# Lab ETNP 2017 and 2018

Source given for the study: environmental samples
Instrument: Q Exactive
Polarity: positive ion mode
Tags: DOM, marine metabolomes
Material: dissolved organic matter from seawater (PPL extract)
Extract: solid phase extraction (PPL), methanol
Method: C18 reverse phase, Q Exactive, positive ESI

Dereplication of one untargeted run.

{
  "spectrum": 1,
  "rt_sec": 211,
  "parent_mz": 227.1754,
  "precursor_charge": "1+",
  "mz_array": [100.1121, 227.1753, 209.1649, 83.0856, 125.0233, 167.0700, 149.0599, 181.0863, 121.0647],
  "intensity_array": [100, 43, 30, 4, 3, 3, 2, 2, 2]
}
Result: Ion formula C12H23N2O2+; adduct and structure open. Estimated probability 1.00.
Peak assignments: 83.0856: C6H11+; 100.1121: C6H14N+; 209.1649: C12H21N2O+ loss of H2O; 227.1753: precursor

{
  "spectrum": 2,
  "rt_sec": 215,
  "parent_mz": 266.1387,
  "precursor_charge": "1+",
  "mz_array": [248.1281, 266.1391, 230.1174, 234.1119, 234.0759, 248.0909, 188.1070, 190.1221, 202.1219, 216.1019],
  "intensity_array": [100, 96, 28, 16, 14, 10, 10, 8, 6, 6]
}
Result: Ion formula C14H20NO4+; adduct and structure open. Estimated probability 1.00.
Peak assignments: 188.1070: C12H14NO+ loss of C2H6O3; 190.1221: C12H16NO+ loss of C2H4O3; 202.1219: C13H16NO+ loss of CH2O2 + H2O; 216.1019: C13H14NO2+ loss of CH6O2; 230.1174: C14H16NO2+ loss of 2 H2O; 234.1119: C13H16NO3+ loss of CH4O; 248.1281: C14H18NO3+ loss of H2O; 266.1391: precursor

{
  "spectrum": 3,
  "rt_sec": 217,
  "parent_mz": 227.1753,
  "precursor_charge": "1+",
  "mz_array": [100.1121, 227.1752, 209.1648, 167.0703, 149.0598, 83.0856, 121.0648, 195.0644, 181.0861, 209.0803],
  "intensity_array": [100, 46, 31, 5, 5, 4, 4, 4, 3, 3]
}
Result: Ion formula C12H23N2O2+; adduct and structure open. Estimated probability 1.00.
Peak assignments: 83.0856: C6H11+; 100.1121: C6H14N+; 209.1648: C12H21N2O+ loss of H2O; 227.1752: precursor

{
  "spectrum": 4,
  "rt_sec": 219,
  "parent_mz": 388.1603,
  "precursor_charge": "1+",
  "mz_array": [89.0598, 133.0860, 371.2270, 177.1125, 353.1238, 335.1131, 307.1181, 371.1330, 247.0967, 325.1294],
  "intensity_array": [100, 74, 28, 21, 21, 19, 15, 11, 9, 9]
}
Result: Likely formula C17H22O9 ([M+NH4]+, ion C17H26NO9+). Estimated probability 0.82.
Peak assignments: 89.0598: C4H9O2+; 133.0860: C6H13O3+; 177.1125: C8H17O4+; 247.0967: C14H15O4+; 307.1181: C16H19O6+ loss of CH7NO3; 325.1294: C16H21O7+ loss of CH5NO2; 335.1131: C17H19O7+ loss of 2 H2O + NH3; 353.1238: C17H21O8+ loss of H2O + NH3; 371.1330: C17H23O9+ loss of NH3

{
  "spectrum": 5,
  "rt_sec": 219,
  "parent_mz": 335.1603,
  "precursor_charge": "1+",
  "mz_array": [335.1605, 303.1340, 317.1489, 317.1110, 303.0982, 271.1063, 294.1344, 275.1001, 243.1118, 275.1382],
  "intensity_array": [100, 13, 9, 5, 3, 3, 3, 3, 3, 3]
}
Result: Ion formula C17H23N2O5+; adduct and structure open. Estimated probability 0.97.
Peak assignments: 243.1118: C14H15N2O2+ loss of C3H8O3; 275.1382: C15H19N2O3+ loss of C2H4O2; 294.1344: C15H20NO5+ loss of C2H3N; 303.1340: C16H19N2O4+ loss of CH4O; 317.1489: C17H21N2O4+ loss of H2O; 335.1605: precursor
